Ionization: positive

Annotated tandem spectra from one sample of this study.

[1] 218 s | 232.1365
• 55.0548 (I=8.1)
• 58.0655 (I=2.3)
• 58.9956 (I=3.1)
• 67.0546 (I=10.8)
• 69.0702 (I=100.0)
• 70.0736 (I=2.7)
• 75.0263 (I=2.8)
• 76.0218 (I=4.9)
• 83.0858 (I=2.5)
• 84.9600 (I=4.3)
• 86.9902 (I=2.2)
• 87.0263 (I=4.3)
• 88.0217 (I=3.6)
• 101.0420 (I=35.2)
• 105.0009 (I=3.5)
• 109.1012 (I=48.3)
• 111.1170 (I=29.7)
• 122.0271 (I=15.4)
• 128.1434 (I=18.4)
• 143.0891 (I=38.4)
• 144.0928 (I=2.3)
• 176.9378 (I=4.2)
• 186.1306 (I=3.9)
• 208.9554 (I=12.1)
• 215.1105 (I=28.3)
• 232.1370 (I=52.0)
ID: Ion C11H22NO2S+, likely [M+H]+ of C11H21NO2S; structure open. (p = 0.96).
Chance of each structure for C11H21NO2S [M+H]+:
- 2-heptan-3-yl-1,3-thiazolidine-4-carboxylic acid, CCCCC(CC)C1NC(C(=O)O)CS1 (0.29)
- 2-heptyl-1,3-thiazolidine-4-carboxylic acid, CCCCCCCC1NC(C(=O)O)CS1 (0.18)
- CCCCCC(C)C1NC(C(=O)O)CS1 (in silico) (0.03)
- something else (0.50)
Assigned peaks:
- 55.0548 C4H7+
- 67.0546 C5H7+
- 69.0702 C5H9+
- 76.0218 C2H6NS+
- 87.0263 C4H7S+
- 101.0420 C5H9S+
- 109.1012 C8H13+
- 111.1170 C8H15+
- 122.0271 C3H8NO2S+
- 128.1434 C8H18N+
- 143.0891 C8H15S+ (loss of C3H7NO2)
- 215.1105 C11H19O2S+ (loss of NH3)
- 232.1370 C11H22NO2S+ (precursor)

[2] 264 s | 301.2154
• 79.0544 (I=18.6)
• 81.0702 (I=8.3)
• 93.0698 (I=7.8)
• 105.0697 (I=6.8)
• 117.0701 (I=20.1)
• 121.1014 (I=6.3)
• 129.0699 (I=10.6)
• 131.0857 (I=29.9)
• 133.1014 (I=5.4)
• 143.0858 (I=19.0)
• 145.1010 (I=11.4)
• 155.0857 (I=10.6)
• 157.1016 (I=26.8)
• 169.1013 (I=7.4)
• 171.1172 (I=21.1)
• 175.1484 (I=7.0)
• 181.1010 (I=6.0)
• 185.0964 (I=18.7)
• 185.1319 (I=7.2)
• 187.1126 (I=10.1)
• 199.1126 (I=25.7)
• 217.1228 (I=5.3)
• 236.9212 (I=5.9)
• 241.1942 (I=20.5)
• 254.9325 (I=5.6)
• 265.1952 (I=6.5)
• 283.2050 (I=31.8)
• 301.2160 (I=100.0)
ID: Composition C20H29O2+; not identified further. (p = 1.00).
Assigned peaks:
- 79.0544 C6H7+
- 81.0702 C6H9+
- 93.0698 C7H9+
- 105.0697 C8H9+
- 117.0701 C9H9+
- 121.1014 C9H13+
- 129.0699 C10H9+
- 131.0857 C10H11+
- 133.1014 C10H13+
- 143.0858 C11H11+
- 145.1010 C11H13+
- 155.0857 C12H11+
- 157.1016 C12H13+
- 169.1013 C13H13+
- 171.1172 C13H15+
- 175.1484 C13H19+
- 185.0964 C13H13O+
- 185.1319 C14H17+
- 187.1126 C13H15O+
- 199.1126 C14H15O+
- 217.1228 C14H17O2+ (loss of C6H12)
- 265.1952 C20H25+ (loss of 2 H2O)
- 283.2050 C20H27O+ (loss of H2O)
- 301.2160 C20H29O2+ (precursor)

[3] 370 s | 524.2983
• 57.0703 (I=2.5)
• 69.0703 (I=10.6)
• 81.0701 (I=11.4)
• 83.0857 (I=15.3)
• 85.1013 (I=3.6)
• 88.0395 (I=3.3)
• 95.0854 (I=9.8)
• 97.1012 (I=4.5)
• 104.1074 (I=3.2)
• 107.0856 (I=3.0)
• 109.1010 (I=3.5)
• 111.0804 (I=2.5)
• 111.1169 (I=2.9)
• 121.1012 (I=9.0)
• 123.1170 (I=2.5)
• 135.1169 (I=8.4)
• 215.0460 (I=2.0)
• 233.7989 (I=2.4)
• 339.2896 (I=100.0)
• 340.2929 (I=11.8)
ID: Composition C24H47NO9P+; not identified further. Class: Glycerophospholipids. (p = 1.00).
Assigned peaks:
- 69.0703 C5H9+
- 81.0701 C6H9+
- 83.0857 C6H11+
- 95.0854 C7H11+
- 97.1012 C7H13+
- 121.1012 C9H13+
- 135.1169 C10H15+
- 339.2896 C21H39O3+

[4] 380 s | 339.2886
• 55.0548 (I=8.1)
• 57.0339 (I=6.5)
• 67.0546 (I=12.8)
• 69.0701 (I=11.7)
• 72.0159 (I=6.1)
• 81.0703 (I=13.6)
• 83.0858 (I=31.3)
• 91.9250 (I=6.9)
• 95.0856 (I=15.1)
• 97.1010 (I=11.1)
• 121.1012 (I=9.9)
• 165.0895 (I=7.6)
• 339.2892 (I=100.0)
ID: Composition C21H39O3+; not identified further. Class: Glycerolipids. (p = 1.00).
Assigned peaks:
- 55.0548 C4H7+
- 57.0339 C3H5O+
- 67.0546 C5H7+
- 69.0701 C5H9+
- 81.0703 C6H9+
- 83.0858 C6H11+
- 95.0856 C7H11+
- 97.1010 C7H13+
- 121.1012 C9H13+
- 339.2892 C21H39O3+ (precursor)

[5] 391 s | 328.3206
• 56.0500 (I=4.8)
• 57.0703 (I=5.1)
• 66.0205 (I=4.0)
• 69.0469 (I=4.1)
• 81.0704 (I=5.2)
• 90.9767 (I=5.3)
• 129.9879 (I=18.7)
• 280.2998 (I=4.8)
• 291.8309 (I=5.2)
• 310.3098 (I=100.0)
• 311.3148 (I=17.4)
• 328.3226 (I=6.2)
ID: Composition C20H42NO2+; not identified further. (p = 0.98).
Chance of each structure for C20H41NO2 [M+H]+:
- N,N-Dimethylsphingosine, CCCCCCCCCCCCCC=CC(O)C(CO)N(C)C (0.22)
- NAE 18:0, CCCCCCCCCCCCCCCCCC(=O)NCCO (0.06)
- 6-(tetradecylamino)hexanoic acid, CCCCCCCCCCCCCCNCCCCCC(=O)O (0.04)
- something else (0.68)
Assigned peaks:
- 56.0500 C3H6N+
- 57.0703 C4H9+
- 81.0704 C6H9+
- 280.2998 C19H38N+ (loss of CH4O2)
- 310.3098 C20H40NO+ (loss of H2O)
- 328.3226 C20H42NO2+ (precursor)

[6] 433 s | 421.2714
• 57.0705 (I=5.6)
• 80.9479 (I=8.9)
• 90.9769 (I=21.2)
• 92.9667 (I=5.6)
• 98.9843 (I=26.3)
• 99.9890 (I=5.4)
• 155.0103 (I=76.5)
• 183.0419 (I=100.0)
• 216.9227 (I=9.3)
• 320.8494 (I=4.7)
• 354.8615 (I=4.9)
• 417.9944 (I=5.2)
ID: Composition C21H42O6P+; not identified further. This ion alone may not settle the call. (p = 0.94).
Assigned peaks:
- 57.0705 C4H9+
- 98.9843 H4O4P+
- 155.0103 C3H8O5P+
- 183.0419 C5H12O5P+

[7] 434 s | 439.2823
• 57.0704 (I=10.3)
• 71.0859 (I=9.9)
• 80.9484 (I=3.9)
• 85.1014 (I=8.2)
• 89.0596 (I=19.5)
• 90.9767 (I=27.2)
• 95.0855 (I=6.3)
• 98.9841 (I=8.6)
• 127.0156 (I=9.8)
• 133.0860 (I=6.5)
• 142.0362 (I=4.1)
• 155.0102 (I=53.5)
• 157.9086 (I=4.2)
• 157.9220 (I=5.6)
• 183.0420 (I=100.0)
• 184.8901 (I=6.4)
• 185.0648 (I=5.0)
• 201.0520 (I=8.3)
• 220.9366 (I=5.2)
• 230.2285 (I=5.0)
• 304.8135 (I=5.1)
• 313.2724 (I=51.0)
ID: Ion C21H44O7P+, likely [M+H]+ of C21H43O7P; structure open. Class: Glycerophospholipids. (p = 0.93).
Chance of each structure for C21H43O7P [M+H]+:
- CCCCCCCCCCCCCCCC(=O)OCC(O)COP(=O)(O)OCC (0.48)
- CCCCCCCCCCCCCCCC(=O)OCC(O)COP(=O)(OC)OC (0.10)
- something else (0.42)
Assigned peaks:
- 57.0704 C4H9+
- 71.0859 C5H11+
- 85.1014 C6H13+
- 89.0596 C4H9O2+
- 95.0855 C7H11+
- 98.9841 H4O4P+
- 127.0156 C2H8O4P+
- 133.0860 C6H13O3+
- 155.0102 C3H8O5P+
- 183.0420 C5H12O5P+
- 201.0520 C5H14O6P+
